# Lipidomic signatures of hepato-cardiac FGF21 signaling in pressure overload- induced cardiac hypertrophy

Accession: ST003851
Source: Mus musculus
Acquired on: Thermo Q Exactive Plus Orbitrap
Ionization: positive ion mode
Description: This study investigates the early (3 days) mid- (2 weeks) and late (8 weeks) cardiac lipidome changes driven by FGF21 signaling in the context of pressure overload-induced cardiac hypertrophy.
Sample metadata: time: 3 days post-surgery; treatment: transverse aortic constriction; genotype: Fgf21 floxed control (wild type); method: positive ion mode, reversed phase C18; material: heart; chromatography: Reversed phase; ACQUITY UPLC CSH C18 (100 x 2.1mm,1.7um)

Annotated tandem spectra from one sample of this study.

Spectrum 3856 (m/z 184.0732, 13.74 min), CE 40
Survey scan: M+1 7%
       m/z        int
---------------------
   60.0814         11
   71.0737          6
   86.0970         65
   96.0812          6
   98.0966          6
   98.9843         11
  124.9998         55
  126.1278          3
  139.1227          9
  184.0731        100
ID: Composition C5H15NO4P+; not identified further.
Assigned peaks: 184.0731: precursor; 124.9998: C2H6O4P+ loss of C3H9N; 98.9843: H4O4P+ loss of C5H11N; 86.0970: C5H12N+ loss of H3PO4; 60.0814: C3H10N+

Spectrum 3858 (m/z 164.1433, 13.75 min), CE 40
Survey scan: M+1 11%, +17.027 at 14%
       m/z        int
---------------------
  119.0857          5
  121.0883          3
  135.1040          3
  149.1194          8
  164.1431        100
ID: C11H18N+; most likely C11H17N as [M+H]+. No structure assigned.
Assigned peaks: 164.1431: precursor; 149.1194: C10H15N+•; 135.1040: C9H13N+•; 121.0883: C8H11N+•; 119.0857: C9H11+ loss of C2H7N

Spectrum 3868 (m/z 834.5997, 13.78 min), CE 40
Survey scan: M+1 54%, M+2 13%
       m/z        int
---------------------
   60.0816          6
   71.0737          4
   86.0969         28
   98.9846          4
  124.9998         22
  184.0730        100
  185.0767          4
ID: PC 40:6, C48H84NO8P, [M+H]+; phosphatidylcholine by its class-specific fragments. Only the total of carbons and double bonds is known.
Assigned peaks: 184.0730: C5H15NO4P+; 124.9998: C2H6O4P+; 86.0969: C5H12N+; 60.0816: C3H10N+
